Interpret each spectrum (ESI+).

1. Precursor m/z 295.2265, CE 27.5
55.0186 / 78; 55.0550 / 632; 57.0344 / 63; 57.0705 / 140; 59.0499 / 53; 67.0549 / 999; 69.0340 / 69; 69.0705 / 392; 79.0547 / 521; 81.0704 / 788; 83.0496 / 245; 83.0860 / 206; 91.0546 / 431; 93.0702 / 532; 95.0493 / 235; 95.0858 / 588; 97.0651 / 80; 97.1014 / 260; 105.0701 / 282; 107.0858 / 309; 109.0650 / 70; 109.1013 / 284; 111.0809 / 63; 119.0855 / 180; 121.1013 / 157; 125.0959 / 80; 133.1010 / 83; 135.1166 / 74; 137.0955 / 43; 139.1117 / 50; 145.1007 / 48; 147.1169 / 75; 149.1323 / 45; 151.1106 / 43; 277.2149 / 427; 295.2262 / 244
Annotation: Ion formula C18H31O3+; adduct and structure open.
Peaks: 295.2262 C18H31O3+ precursor; 149.1323 C11H17+ (C7H14O3 lost); 147.1169 C11H15+ (C7H16O3 lost); 145.1007 C11H13+ (C7H18O3 lost); 139.1117 C9H15O+ (C9H16O2 lost); 137.0955 C9H13O+ (C9H18O2 lost); 135.1166 C10H15+ (C8H16O3 lost); 133.1010 C10H13+ (C8H18O3 lost); 125.0959 C8H13O+ (C10H18O2 lost); 121.1013 C9H13+ (C9H18O3 lost); 119.0855 C9H11+ (C9H20O3 lost); 111.0809 C7H11O+ (C11H20O2 lost); 109.1013 C8H13+ (C10H18O3 lost); 109.0650 C7H9O+ (C11H22O2 lost); 107.0858 C8H11+ (C10H20O3 lost); 105.0701 C8H9+ (C10H22O3 lost); 97.1014 C7H13+ (C11H18O3 lost); 97.0651 C6H9O+ (C12H22O2 lost); 95.0858 C7H11+; 95.0493 C6H7O+; 93.0702 C7H9+; 91.0546 C7H7+; 83.0860 C6H11+; 83.0496 C5H7O+; 81.0704 C6H9+; 79.0547 C6H7+; 69.0705 C5H9+; 69.0340 C4H5O+; 67.0549 C5H7+; 59.0499 C3H7O+; 57.0705 C4H9+; 57.0344 C3H5O+; 55.0550 C4H7+; 55.0186 C3H3O+

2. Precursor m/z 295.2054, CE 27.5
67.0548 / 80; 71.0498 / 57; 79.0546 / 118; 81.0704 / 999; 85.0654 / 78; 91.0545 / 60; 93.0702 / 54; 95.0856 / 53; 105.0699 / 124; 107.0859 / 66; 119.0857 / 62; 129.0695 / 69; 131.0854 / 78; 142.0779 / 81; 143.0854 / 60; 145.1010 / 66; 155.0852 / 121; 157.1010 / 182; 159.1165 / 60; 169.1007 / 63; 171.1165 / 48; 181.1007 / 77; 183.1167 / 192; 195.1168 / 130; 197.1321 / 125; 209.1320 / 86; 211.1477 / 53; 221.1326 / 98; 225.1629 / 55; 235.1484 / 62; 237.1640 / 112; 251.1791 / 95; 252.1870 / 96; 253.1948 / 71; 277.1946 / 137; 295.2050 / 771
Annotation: Ion formula C21H27O+; adduct and structure open. Class: Steroids and steroid derivatives.
Peaks: 295.2050 C21H27O+ precursor; 277.1946 C21H25+ (H2O lost); 253.1948 C19H25+ (C2H2O lost); 251.1791 C19H23+ (C2H4O lost); 237.1640 C18H21+ (C3H6O lost); 235.1484 C18H19+ (C3H8O lost); 221.1326 C17H17+ (C4H10O lost); 211.1477 C16H19+ (C5H8O lost); 209.1320 C16H17+ (C5H10O lost); 197.1321 C15H17+ (C6H10O lost); 195.1168 C15H15+ (C6H12O lost); 183.1167 C14H15+ (C7H12O lost); 181.1007 C14H13+ (C7H14O lost); 171.1165 C13H15+ (C8H12O lost); 169.1007 C13H13+ (C8H14O lost); 159.1165 C12H15+ (C9H12O lost); 157.1010 C12H13+ (C9H14O lost); 155.0852 C12H11+ (C9H16O lost); 145.1010 C11H13+ (C10H14O lost); 143.0854 C11H11+ (C10H16O lost); 131.0854 C10H11+ (C11H16O lost); 129.0695 C10H9+ (C11H18O lost); 119.0857 C9H11+ (C12H16O lost); 107.0859 C8H11+ (C13H16O lost); 105.0699 C8H9+ (C13H18O lost); 95.0856 C7H11+; 93.0702 C7H9+; 91.0545 C7H7+; 85.0654 C5H9O+; 81.0704 C6H9+; 79.0546 C6H7+; 71.0498 C4H7O+; 67.0548 C5H7+

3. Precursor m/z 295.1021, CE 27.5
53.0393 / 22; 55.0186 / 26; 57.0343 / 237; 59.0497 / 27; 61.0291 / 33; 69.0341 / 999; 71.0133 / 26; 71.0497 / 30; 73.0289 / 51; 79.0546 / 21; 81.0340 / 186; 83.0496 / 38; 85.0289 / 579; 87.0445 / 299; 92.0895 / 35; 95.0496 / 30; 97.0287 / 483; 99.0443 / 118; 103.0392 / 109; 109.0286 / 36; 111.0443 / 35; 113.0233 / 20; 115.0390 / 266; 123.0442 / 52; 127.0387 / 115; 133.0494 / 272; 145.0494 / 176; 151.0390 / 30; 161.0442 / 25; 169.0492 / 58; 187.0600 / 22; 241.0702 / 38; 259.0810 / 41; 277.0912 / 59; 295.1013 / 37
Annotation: Ion formula C11H19O9+; adduct and structure open.
Peaks: 295.1013 C11H19O9+ precursor; 277.0912 C11H17O8+ (H2O lost); 259.0810 C11H15O7+ (2 H2O lost); 169.0492 C8H9O4+ (C3H10O5 lost); 145.0494 C6H9O4+ (C5H10O5 lost); 133.0494 C5H9O4+ (C6H10O5 lost); 127.0387 C6H7O3+ (C5H12O6 lost); 123.0442 C7H7O2+ (C4H12O7 lost); 115.0390 C5H7O3+ (C6H12O6 lost); 103.0392 C4H7O3+ (C7H12O6 lost); 99.0443 C5H7O2+ (C6H12O7 lost); 97.0287 C5H5O2+ (C6H14O7 lost); 87.0445 C4H7O2+; 85.0289 C4H5O2+; 81.0340 C5H5O+; 73.0289 C3H5O2+; 69.0341 C4H5O+; 57.0343 C3H5O+

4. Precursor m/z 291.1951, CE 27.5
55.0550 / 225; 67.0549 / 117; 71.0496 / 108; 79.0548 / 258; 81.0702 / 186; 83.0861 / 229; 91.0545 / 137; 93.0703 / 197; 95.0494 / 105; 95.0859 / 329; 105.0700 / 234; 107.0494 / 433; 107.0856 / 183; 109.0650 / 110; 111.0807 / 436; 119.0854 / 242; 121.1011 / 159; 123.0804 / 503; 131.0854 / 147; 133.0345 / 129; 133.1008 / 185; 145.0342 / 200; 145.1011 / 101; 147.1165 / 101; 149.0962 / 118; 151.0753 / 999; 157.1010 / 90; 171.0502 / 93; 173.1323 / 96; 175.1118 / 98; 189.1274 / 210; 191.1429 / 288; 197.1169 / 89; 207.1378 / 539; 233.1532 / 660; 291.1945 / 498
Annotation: Ion formula C18H27O3+; adduct and structure open.
Peaks: 291.1945 C18H27O3+ precursor; 233.1532 C15H21O2+ (C3H6O lost); 207.1378 C13H19O2+ (C5H8O lost); 197.1169 C11H17O3+ (C7H10 lost); 191.1429 C13H19O+ (C5H8O2 lost); 189.1274 C13H17O+ (C5H10O2 lost); 175.1118 C12H15O+ (C6H12O2 lost); 173.1323 C13H17+ (C5H10O3 lost); 157.1010 C12H13+ (C6H14O3 lost); 151.0753 C9H11O2+ (C9H16O lost); 149.0962 C10H13O+ (C8H14O2 lost); 147.1165 C11H15+ (C7H12O3 lost); 145.1011 C11H13+ (C7H14O3 lost); 133.1008 C10H13+ (C8H14O3 lost); 131.0854 C10H11+ (C8H16O3 lost); 123.0804 C8H11O+ (C10H16O2 lost); 121.1011 C9H13+ (C9H14O3 lost); 119.0854 C9H11+ (C9H16O3 lost); 111.0807 C7H11O+ (C11H16O2 lost); 109.0650 C7H9O+ (C11H18O2 lost); 107.0856 C8H11+ (C10H16O3 lost); 107.0494 C7H7O+ (C11H20O2 lost); 105.0700 C8H9+ (C10H18O3 lost); 95.0859 C7H11+ (C11H16O3 lost); 95.0494 C6H7O+ (C12H20O2 lost); 93.0703 C7H9+ (C11H18O3 lost); 91.0545 C7H7+; 83.0861 C6H11+; 81.0702 C6H9+; 79.0548 C6H7+; 71.0496 C4H7O+; 67.0549 C5H7+; 55.0550 C4H7+

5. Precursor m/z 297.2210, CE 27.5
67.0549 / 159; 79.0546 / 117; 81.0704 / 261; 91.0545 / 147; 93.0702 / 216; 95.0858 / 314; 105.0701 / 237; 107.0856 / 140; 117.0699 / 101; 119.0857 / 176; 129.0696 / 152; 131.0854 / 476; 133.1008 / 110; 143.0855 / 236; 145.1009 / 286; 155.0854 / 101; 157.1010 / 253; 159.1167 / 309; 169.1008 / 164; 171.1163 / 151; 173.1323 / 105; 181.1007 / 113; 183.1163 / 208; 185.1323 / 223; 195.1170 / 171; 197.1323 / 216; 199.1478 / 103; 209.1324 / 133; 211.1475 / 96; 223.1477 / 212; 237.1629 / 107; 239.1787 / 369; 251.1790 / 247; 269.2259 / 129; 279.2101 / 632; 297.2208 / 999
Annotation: Ion formula C21H29O+; adduct and structure open. Class: Steroids and steroid derivatives.
Chance of each structure for C21H30O2 [M+H-H2O]+: 16-Dehydropregnenolone, CC(=O)C1=CCC2C3CC=C4CC(O)CCC4(C)C3CCC12C: 0.15; 3alpha-Ethynyl-3-hydroxy-5alpha-androstan-17-one, C#CC1(O)CCC2(C)C(CCC3C4CCC(=O)C4(C)CCC32)C1: 0.06; 17-alpha-Pregn-5-en-20-yne-3-beta,17-beta-diol, C#CC1(O)CCC2C3CC=C4CC(O)CCC4(C)C3CCC21C: 0.05; C#CCC12CCC3C(CCC4CC(O)CCC43C)C1CCC2=O: 0.05; CC12CCC3C(CC=C4CC(O)CCC43C)C1CCC2=CC=O: 0.04; something else: 0.65
Peaks: 297.2208 C21H29O+ precursor; 279.2101 C21H27+ (H2O lost); 269.2259 C20H29+ (CO lost); 251.1790 C19H23+ (C2H6O lost); 239.1787 C18H23+ (C3H6O lost); 223.1477 C17H19+ (C4H10O lost); 211.1475 C16H19+ (C5H10O lost); 209.1324 C16H17+ (C5H12O lost); 199.1478 C15H19+ (C6H10O lost); 197.1323 C15H17+ (C6H12O lost); 195.1170 C15H15+ (C6H14O lost); 185.1323 C14H17+ (C7H12O lost); 183.1163 C14H15+ (C7H14O lost); 181.1007 C14H13+ (C7H16O lost); 173.1323 C13H17+ (C8H12O lost); 171.1163 C13H15+ (C8H14O lost); 169.1008 C13H13+ (C8H16O lost); 159.1167 C12H15+ (C9H14O lost); 157.1010 C12H13+ (C9H16O lost); 155.0854 C12H11+ (C9H18O lost); 145.1009 C11H13+ (C10H16O lost); 143.0855 C11H11+ (C10H18O lost); 133.1008 C10H13+ (C11H16O lost); 131.0854 C10H11+ (C11H18O lost); 129.0696 C10H9+ (C11H20O lost); 119.0857 C9H11+ (C12H18O lost); 117.0699 C9H9+ (C12H20O lost); 107.0856 C8H11+ (C13H18O lost); 105.0701 C8H9+ (C13H20O lost); 95.0858 C7H11+; 93.0702 C7H9+; 91.0545 C7H7+; 81.0704 C6H9+; 79.0546 C6H7+; 67.0549 C5H7+

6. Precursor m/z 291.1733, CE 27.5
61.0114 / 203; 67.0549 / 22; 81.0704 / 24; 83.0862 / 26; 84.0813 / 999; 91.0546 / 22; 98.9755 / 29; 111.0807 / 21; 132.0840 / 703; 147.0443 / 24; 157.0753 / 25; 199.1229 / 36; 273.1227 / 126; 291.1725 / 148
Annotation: C13H27N2O3S+; most likely C13H26N2O3S as [M+H]+. No structure assigned. Class: Carboxylic acids and derivatives.
Peaks: 291.1725 C13H27N2O3S+ precursor; 132.0840 C6H14NS+ (C7H13NO3 lost); 84.0813 C5H10N+; 61.0114 C2H5S+

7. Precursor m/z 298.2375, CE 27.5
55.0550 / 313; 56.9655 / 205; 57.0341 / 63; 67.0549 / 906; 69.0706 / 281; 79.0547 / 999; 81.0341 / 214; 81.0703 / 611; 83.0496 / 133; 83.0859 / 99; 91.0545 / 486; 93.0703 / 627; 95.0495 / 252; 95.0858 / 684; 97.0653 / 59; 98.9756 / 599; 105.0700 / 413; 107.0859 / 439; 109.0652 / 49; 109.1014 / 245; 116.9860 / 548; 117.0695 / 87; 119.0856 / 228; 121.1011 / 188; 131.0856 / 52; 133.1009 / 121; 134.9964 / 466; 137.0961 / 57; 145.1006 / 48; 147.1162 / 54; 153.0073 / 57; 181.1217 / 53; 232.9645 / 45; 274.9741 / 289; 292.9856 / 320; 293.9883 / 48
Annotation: Ion formula C17H32NO3+; adduct and structure open.
Peaks: 181.1217 C11H17O2+ (C6H15NO lost); 147.1162 C11H15+ (C6H17NO3 lost); 145.1006 C11H13+ (C6H19NO3 lost); 137.0961 C9H13O+ (C8H19NO2 lost); 133.1009 C10H13+ (C7H19NO3 lost); 131.0856 C10H11+ (C7H21NO3 lost); 121.1011 C9H13+ (C8H19NO3 lost); 119.0856 C9H11+ (C8H21NO3 lost); 117.0695 C9H9+ (C8H23NO3 lost); 109.1014 C8H13+ (C9H19NO3 lost); 109.0652 C7H9O+ (C10H23NO2 lost); 107.0859 C8H11+ (C9H21NO3 lost); 105.0700 C8H9+ (C9H23NO3 lost); 97.0653 C6H9O+; 95.0858 C7H11+; 95.0495 C6H7O+; 93.0703 C7H9+; 91.0545 C7H7+; 83.0859 C6H11+; 83.0496 C5H7O+; 81.0703 C6H9+; 81.0341 C5H5O+; 79.0547 C6H7+; 69.0706 C5H9+; 67.0549 C5H7+; 57.0341 C3H5O+; 55.0550 C4H7+

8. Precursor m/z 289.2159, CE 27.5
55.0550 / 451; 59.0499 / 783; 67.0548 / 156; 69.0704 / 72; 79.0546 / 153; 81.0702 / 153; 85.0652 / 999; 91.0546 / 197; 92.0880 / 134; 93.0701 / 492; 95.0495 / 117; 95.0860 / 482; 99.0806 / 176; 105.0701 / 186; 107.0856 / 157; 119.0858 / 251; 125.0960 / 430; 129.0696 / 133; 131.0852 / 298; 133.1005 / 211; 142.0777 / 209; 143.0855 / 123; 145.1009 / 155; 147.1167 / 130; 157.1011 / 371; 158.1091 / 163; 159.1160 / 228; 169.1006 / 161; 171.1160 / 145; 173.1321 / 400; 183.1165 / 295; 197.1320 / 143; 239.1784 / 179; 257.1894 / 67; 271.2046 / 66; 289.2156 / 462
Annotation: Ion formula C19H29O2+; adduct and structure open.
Peaks: 289.2156 C19H29O2+ precursor; 257.1894 C18H25O+ (CH4O lost); 173.1321 C13H17+ (C6H12O2 lost); 171.1160 C13H15+ (C6H14O2 lost); 159.1160 C12H15+ (C7H14O2 lost); 158.1091 C12H14+•; 157.1011 C12H13+ (C7H16O2 lost); 147.1167 C11H15+ (C8H14O2 lost); 145.1009 C11H13+ (C8H16O2 lost); 143.0855 C11H11+ (C8H18O2 lost); 142.0777 C11H10+•; 133.1005 C10H13+ (C9H16O2 lost); 131.0852 C10H11+ (C9H18O2 lost); 129.0696 C10H9+ (C9H20O2 lost); 125.0960 C8H13O+ (C11H16O lost); 119.0858 C9H11+ (C10H18O2 lost); 107.0856 C8H11+ (C11H18O2 lost); 105.0701 C8H9+ (C11H20O2 lost); 99.0806 C6H11O+ (C13H18O lost); 95.0860 C7H11+ (C12H18O2 lost); 95.0495 C6H7O+ (C13H22O lost); 93.0701 C7H9+ (C12H20O2 lost); 91.0546 C7H7+ (C12H22O2 lost); 85.0652 C5H9O+; 81.0702 C6H9+; 79.0546 C6H7+; 69.0704 C5H9+; 67.0548 C5H7+; 59.0499 C3H7O+; 55.0550 C4H7+

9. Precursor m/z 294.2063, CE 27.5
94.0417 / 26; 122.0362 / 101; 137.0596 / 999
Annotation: Ion formula C17H28NO3+; adduct and structure open. Class: Phenols.
Peaks: 137.0596 C8H9O2+ (C9H19NO lost); 122.0362 C7H6O2+•

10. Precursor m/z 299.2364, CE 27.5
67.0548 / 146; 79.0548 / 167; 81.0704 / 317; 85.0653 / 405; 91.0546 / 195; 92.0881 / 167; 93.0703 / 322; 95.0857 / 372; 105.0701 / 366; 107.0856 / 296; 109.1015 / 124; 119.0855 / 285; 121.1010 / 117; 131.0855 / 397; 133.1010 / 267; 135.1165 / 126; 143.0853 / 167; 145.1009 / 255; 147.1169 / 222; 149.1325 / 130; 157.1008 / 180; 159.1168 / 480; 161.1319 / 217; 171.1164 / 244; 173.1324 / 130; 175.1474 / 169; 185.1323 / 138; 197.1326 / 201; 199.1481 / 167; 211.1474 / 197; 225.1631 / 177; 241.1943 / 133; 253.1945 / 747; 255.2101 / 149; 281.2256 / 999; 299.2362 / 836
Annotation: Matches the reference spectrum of pregnenolone. Formula C21H32O2, ion [M+H-H2O]+, structure CC(=O)C1CCC2C3CC=C4CC(O)CCC4(C)C3CCC12C. Isomers are not excluded. Compound class: Steroids and steroid derivatives.
Peaks: 299.2362 C21H31O+ precursor; 281.2256 C21H29+ (H2O lost); 255.2101 C19H27+ (C2H4O lost); 253.1945 C19H25+ (C2H6O lost); 241.1943 C18H25+ (C3H6O lost); 225.1631 C17H21+ (C4H10O lost); 211.1474 C16H19+ (C5H12O lost); 199.1481 C15H19+ (C6H12O lost); 197.1326 C15H17+ (C6H14O lost); 185.1323 C14H17+ (C7H14O lost); 175.1474 C13H19+ (C8H12O lost); 173.1324 C13H17+ (C8H14O lost); 171.1164 C13H15+ (C8H16O lost); 161.1319 C12H17+ (C9H14O lost); 159.1168 C12H15+ (C9H16O lost); 157.1008 C12H13+ (C9H18O lost); 149.1325 C11H17+ (C10H14O lost); 147.1169 C11H15+ (C10H16O lost); 145.1009 C11H13+ (C10H18O lost); 143.0853 C11H11+ (C10H20O lost); 135.1165 C10H15+ (C11H16O lost); 133.1010 C10H13+ (C11H18O lost); 131.0855 C10H11+ (C11H20O lost); 121.1010 C9H13+ (C12H18O lost); 119.0855 C9H11+ (C12H20O lost); 109.1015 C8H13+ (C13H18O lost); 107.0856 C8H11+ (C13H20O lost); 105.0701 C8H9+ (C13H22O lost); 95.0857 C7H11+; 93.0703 C7H9+; 91.0546 C7H7+; 85.0653 C5H9O+; 81.0704 C6H9+

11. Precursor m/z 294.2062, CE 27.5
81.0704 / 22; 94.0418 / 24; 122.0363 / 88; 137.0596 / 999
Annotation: Ion formula C17H28NO3+; adduct and structure open. Class: Phenols.
Peaks: 137.0596 C8H9O2+ (C9H19NO lost)

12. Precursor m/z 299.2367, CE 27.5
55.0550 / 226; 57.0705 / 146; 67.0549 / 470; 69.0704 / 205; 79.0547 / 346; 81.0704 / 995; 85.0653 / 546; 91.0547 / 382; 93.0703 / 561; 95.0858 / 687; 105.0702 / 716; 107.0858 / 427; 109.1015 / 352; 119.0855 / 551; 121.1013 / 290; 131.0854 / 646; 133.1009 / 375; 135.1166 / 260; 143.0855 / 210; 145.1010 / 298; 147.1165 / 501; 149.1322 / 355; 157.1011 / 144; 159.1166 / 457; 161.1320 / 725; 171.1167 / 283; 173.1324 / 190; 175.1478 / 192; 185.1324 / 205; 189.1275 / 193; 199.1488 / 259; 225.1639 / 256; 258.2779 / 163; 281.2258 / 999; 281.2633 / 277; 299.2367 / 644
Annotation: Ion formula C21H31O+; adduct and structure open. Class: Steroids and steroid derivatives.
Chance of each structure: CC(=O)C1CCC2C3C=CC4=CCCCC4(C)C3CCC12C as [M+H]+: 0.10; 5beta-pregnan-3,20-dione, CC(=O)C1CCC2C3CCC4CC(=O)CCC4(C)C3CCC12C as [M+H-H2O]+: 0.05; C=C1CCCCC1=CC=C1CCCC2(C)C(C(C)=O)CCC12 as [M+H]+: 0.04; something else: 0.81
Peaks: 299.2367 C21H31O+ precursor; 281.2258 C21H29+ (H2O lost); 225.1639 C17H21+ (C4H10O lost); 199.1488 C15H19+ (C6H12O lost); 189.1275 C13H17O+ (C8H14 lost); 185.1324 C14H17+ (C7H14O lost); 175.1478 C13H19+ (C8H12O lost); 173.1324 C13H17+ (C8H14O lost); 171.1167 C13H15+ (C8H16O lost); 161.1320 C12H17+ (C9H14O lost); 159.1166 C12H15+ (C9H16O lost); 157.1011 C12H13+ (C9H18O lost); 149.1322 C11H17+ (C10H14O lost); 147.1165 C11H15+ (C10H16O lost); 145.1010 C11H13+ (C10H18O lost); 143.0855 C11H11+ (C10H20O lost); 135.1166 C10H15+ (C11H16O lost); 133.1009 C10H13+ (C11H18O lost); 131.0854 C10H11+ (C11H20O lost); 121.1013 C9H13+ (C12H18O lost); 119.0855 C9H11+ (C12H20O lost); 109.1015 C8H13+ (C13H18O lost); 107.0858 C8H11+ (C13H20O lost); 105.0702 C8H9+ (C13H22O lost); 95.0858 C7H11+; 93.0703 C7H9+; 91.0547 C7H7+; 85.0653 C5H9O+; 81.0704 C6H9+; 79.0547 C6H7+; 69.0704 C5H9+; 67.0549 C5H7+; 57.0705 C4H9+; 55.0550 C4H7+

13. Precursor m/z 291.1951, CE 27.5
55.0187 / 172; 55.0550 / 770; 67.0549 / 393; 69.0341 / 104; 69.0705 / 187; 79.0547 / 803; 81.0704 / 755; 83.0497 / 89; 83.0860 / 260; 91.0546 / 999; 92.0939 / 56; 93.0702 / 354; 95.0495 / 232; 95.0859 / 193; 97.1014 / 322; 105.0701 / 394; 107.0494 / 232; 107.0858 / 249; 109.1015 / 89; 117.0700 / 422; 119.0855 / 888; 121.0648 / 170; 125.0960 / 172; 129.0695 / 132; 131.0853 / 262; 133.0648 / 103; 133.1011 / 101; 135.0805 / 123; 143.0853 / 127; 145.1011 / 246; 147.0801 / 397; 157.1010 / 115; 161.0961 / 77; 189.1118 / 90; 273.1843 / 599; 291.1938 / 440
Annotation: Level 3: related to FA 18:4;O, with -H2 (-2.0157 Da). Formula C18H26O3, [M+H]+. Most simply two fewer hydrogens (one more ring or double bond), position undetermined. The link is tentative.
Peaks: 291.1938 C18H27O3+ precursor; 273.1843 C18H25O2+ (H2O lost); 161.0961 C11H13O+ (C7H14O2 lost); 157.1010 C12H13+ (C6H14O3 lost); 147.0801 C10H11O+ (C8H16O2 lost); 145.1011 C11H13+ (C7H14O3 lost); 143.0853 C11H11+ (C7H16O3 lost); 135.0805 C9H11O+ (C9H16O2 lost); 133.1011 C10H13+ (C8H14O3 lost); 133.0648 C9H9O+ (C9H18O2 lost); 131.0853 C10H11+ (C8H16O3 lost); 129.0695 C10H9+ (C8H18O3 lost); 125.0960 C8H13O+ (C10H14O2 lost); 121.0648 C8H9O+ (C10H18O2 lost); 119.0855 C9H11+ (C9H16O3 lost); 117.0700 C9H9+ (C9H18O3 lost); 109.1015 C8H13+ (C10H14O3 lost); 107.0858 C8H11+ (C10H16O3 lost); 107.0494 C7H7O+ (C11H20O2 lost); 105.0701 C8H9+ (C10H18O3 lost); 97.1014 C7H13+ (C11H14O3 lost); 95.0859 C7H11+ (C11H16O3 lost); 95.0495 C6H7O+ (C12H20O2 lost); 93.0702 C7H9+ (C11H18O3 lost); 91.0546 C7H7+; 83.0860 C6H11+; 83.0497 C5H7O+; 81.0704 C6H9+; 79.0547 C6H7+; 69.0705 C5H9+; 69.0341 C4H5O+; 67.0549 C5H7+; 55.0550 C4H7+; 55.0187 C3H3O+

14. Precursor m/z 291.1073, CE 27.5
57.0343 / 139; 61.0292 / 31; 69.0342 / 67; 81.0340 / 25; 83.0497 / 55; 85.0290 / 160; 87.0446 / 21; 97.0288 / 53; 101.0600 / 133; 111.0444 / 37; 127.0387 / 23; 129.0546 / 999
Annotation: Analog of 2-methyl-3-[(2S,3R,4S,5S,6R)-3,4,5-trihydroxy-6-(hydroxymethyl)oxan-2-yl]oxypyran-4-one (Cc1occc(=O)c1OC1OC(CO)C(O)C(O)C1O); mass difference +2.0157, +H2. Ion C12H19O8+, neutral C12H18O8. The link is tentative.
Peaks: 129.0546 C6H9O3+ (C6H10O5 lost); 127.0387 C6H7O3+ (C6H12O5 lost); 111.0444 C6H7O2+ (C6H12O6 lost); 97.0288 C5H5O2+ (C7H14O6 lost); 87.0446 C4H7O2+; 85.0290 C4H5O2+; 83.0497 C5H7O+; 81.0340 C5H5O+; 69.0342 C4H5O+; 61.0292 C2H5O2+; 57.0343 C3H5O+

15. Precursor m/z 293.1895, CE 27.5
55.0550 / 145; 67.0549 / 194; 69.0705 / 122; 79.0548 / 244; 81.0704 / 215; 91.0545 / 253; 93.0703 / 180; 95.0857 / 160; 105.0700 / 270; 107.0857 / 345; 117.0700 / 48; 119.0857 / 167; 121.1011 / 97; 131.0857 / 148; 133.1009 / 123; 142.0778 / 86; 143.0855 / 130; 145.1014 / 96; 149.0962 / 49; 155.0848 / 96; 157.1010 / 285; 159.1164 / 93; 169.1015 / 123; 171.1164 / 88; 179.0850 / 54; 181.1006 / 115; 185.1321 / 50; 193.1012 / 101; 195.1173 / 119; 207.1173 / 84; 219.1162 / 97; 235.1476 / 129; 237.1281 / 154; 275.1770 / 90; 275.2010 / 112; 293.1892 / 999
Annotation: Tentative composition C21H25O+.
Peaks: 293.1892 C21H25O+ precursor; 237.1281 C17H17O+ (C4H8 lost); 235.1476 C18H19+ (C3H6O lost); 219.1162 C17H15+ (C4H10O lost); 207.1173 C16H15+ (C5H10O lost); 195.1173 C15H15+ (C6H10O lost); 193.1012 C15H13+ (C6H12O lost); 185.1321 C14H17+ (C7H8O lost); 181.1006 C14H13+ (C7H12O lost); 179.0850 C14H11+ (C7H14O lost); 171.1164 C13H15+ (C8H10O lost); 169.1015 C13H13+ (C8H12O lost); 159.1164 C12H15+ (C9H10O lost); 157.1010 C12H13+ (C9H12O lost); 155.0848 C12H11+ (C9H14O lost); 149.0962 C10H13O+ (C11H12 lost); 145.1014 C11H13+ (C10H12O lost); 143.0855 C11H11+ (C10H14O lost); 142.0778 C11H10+•; 133.1009 C10H13+ (C11H12O lost); 131.0857 C10H11+ (C11H14O lost); 121.1011 C9H13+ (C12H12O lost); 119.0857 C9H11+ (C12H14O lost); 117.0700 C9H9+ (C12H16O lost); 107.0857 C8H11+ (C13H14O lost); 105.0700 C8H9+ (C13H16O lost); 95.0857 C7H11+ (C14H14O lost); 93.0703 C7H9+; 91.0545 C7H7+; 81.0704 C6H9+; 79.0548 C6H7+; 69.0705 C5H9+; 67.0549 C5H7+; 55.0550 C4H7+

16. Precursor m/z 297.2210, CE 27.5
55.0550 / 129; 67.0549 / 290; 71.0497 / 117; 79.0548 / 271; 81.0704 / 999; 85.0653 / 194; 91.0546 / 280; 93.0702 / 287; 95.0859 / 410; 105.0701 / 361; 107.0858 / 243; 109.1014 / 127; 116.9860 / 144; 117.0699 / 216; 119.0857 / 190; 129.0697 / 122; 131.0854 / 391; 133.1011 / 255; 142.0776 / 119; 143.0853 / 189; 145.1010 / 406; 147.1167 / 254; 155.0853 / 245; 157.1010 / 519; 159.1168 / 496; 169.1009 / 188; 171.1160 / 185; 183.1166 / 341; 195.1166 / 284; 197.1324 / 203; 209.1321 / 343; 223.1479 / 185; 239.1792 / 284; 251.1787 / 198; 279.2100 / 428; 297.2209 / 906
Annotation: Ion formula C21H29O+; adduct and structure open.
Peaks: 297.2209 C21H29O+ precursor; 279.2100 C21H27+ (H2O lost); 251.1787 C19H23+ (C2H6O lost); 239.1792 C18H23+ (C3H6O lost); 223.1479 C17H19+ (C4H10O lost); 209.1321 C16H17+ (C5H12O lost); 197.1324 C15H17+ (C6H12O lost); 195.1166 C15H15+ (C6H14O lost); 183.1166 C14H15+ (C7H14O lost); 171.1160 C13H15+ (C8H14O lost); 169.1009 C13H13+ (C8H16O lost); 159.1168 C12H15+ (C9H14O lost); 157.1010 C12H13+ (C9H16O lost); 155.0853 C12H11+ (C9H18O lost); 147.1167 C11H15+ (C10H14O lost); 145.1010 C11H13+ (C10H16O lost); 143.0853 C11H11+ (C10H18O lost); 142.0776 C11H10+•; 133.1011 C10H13+ (C11H16O lost); 131.0854 C10H11+ (C11H18O lost); 129.0697 C10H9+ (C11H20O lost); 119.0857 C9H11+ (C12H18O lost); 117.0699 C9H9+ (C12H20O lost); 109.1014 C8H13+ (C13H16O lost); 107.0858 C8H11+ (C13H18O lost); 105.0701 C8H9+ (C13H20O lost); 95.0859 C7H11+; 93.0702 C7H9+; 91.0546 C7H7+; 85.0653 C5H9O+; 81.0704 C6H9+; 79.0548 C6H7+; 71.0497 C4H7O+; 67.0549 C5H7+; 55.0550 C4H7+

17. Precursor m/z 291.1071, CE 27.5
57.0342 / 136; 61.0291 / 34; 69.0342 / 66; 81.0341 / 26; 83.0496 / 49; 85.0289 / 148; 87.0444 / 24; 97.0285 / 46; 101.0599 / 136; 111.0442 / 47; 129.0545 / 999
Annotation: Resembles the [M+H]+ spectrum of 2-methyl-3-[(2S,3R,4S,5S,6R)-3,4,5-trihydroxy-6-(hydroxymethyl)oxan-2-yl]oxypyran-4-one (Cc1occc(=O)c1OC1OC(CO)C(O)C(O)C1O, m/z 289.0918); the precursor differs by +H2. Ion C12H19O8+, neutral C12H18O8. Treat the relationship as a lead only.
Peaks: 129.0545 C6H9O3+ (C6H10O5 lost); 111.0442 C6H7O2+ (C6H12O6 lost); 97.0285 C5H5O2+ (C7H14O6 lost); 87.0444 C4H7O2+; 85.0289 C4H5O2+; 83.0496 C5H7O+; 81.0341 C5H5O+; 69.0342 C4H5O+; 61.0291 C2H5O2+; 57.0342 C3H5O+

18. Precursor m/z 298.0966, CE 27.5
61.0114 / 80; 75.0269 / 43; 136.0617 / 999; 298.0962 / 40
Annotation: Level 2: 5'-methylthioadenosine | C11H15N5O3S | [M+H]+ | CSCC1OC(n2cnc3c(N)ncnc32)C(O)C1O. Class: Nucleosides, nucleotides, and analogues > 5-deoxyribonucleosides.
Peaks: 298.0962 C11H16N5O3S+ precursor; 136.0617 C5H6N5+ protonated adenine; 75.0269 C3H7S+; 61.0114 C2H5S+

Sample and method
Species named by the depositors: Crataegus pinnatifida
Mass spectrometer: Q Exactive
Study: Reference metabolome of Crataegus pinnatifida, several tissues, redundant spectra removed
